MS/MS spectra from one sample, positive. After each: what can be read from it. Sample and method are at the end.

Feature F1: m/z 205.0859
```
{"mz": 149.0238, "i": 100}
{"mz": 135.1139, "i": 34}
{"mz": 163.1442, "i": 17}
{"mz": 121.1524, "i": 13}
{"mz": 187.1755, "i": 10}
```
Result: The ion is C12H13O3+. Estimated probability 0.92. tR 888 s.
Peak assignments: 149.0238 = C8H5O3+

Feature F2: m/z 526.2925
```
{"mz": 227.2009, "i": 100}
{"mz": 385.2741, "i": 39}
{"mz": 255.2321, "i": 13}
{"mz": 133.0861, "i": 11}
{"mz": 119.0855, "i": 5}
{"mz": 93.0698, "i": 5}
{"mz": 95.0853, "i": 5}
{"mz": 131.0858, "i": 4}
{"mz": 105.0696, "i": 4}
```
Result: [M+H]+ of LPE 22:6, C27H44NO7P (rule-based lipid annotation). tR 933 s.
Peak assignments: 385.2741 = C25H37O3+; 255.2321 = C16H31O2+; 227.2009 = C14H27O2+; 131.0858 = C10H11+; 119.0855 = C9H11+; 105.0696 = C8H9+; 95.0853 = C7H11+; 93.0698 = C7H9+

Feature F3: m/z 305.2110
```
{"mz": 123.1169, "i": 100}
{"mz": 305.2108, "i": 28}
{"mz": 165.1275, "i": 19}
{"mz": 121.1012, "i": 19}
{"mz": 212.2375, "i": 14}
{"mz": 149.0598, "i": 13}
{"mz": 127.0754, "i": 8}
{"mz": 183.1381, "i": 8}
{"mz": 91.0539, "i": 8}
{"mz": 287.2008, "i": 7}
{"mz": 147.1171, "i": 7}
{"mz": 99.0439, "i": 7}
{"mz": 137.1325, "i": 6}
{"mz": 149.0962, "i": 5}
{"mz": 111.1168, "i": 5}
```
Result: The ion is C19H29O3+. Estimated probability 0.98. tR 890 s.
Peak assignments: 305.2108 = C19H29O3+ (precursor); 287.2008 = C19H27O2+; 183.1381 = C11H19O2+; 165.1275 = C11H17O+; 149.0962 = C10H13O+; 149.0598 = C9H9O2+; 147.1171 = C11H15+; 137.1325 = C10H17+; 127.0754 = C7H11O2+; 123.1169 = C9H15+; 121.1012 = C9H13+; 111.1168 = C8H15+; 99.0439 = C5H7O2+; 91.0539 = C7H7+

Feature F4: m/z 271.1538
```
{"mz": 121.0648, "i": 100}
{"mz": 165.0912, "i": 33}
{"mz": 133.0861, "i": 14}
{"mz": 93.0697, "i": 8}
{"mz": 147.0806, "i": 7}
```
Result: The ion is C14H23O5+. Likely class: Phenol ethers. May be an in-source fragment. Estimated probability 1.00. tR 870 s.
Peak assignments: 165.0912 = C10H13O2+; 147.0806 = C10H11O+; 133.0861 = C6H13O3+; 121.0648 = C8H9O+; 93.0697 = C7H9+

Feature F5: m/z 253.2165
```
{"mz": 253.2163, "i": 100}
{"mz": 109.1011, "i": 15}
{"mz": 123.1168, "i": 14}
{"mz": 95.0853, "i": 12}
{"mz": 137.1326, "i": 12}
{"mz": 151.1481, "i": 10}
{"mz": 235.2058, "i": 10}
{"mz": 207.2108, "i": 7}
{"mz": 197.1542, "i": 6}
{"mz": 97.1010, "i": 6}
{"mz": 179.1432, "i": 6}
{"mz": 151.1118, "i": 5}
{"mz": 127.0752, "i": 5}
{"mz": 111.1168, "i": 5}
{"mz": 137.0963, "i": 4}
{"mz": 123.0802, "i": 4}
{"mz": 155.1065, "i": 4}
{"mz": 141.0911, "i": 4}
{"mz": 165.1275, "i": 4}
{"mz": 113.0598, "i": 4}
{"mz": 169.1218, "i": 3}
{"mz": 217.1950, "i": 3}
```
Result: The ion is C16H29O2+. Estimated probability 0.99. tR 917 s.
Peak assignments: 253.2163 = C16H29O2+ (precursor); 235.2058 = C16H27O+; 217.1950 = C16H25+; 207.2108 = C15H27+; 197.1542 = C12H21O2+; 179.1432 = C12H19O+; 169.1218 = C10H17O2+; 165.1275 = C11H17O+; 155.1065 = C9H15O2+; 151.1481 = C11H19+; 151.1118 = C10H15O+; 141.0911 = C8H13O2+; 137.1326 = C10H17+; 137.0963 = C9H13O+; 127.0752 = C7H11O2+; 123.1168 = C9H15+; 123.0802 = C8H11O+; 113.0598 = C6H9O2+; 111.1168 = C8H15+; 109.1011 = C8H13+; 97.1010 = C7H13+; 95.0853 = C7H11+

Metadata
Source: Homo sapiens
Mass spectrometer: LTQ Orbitrap Velos
Preparation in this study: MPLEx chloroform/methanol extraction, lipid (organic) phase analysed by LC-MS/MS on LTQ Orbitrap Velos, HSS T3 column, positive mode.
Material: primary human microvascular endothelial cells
Extract: MPLEx chloroform phase (lipids)
Method: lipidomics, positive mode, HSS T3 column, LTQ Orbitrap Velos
Time: 48 h
Treatment: mock infection
Data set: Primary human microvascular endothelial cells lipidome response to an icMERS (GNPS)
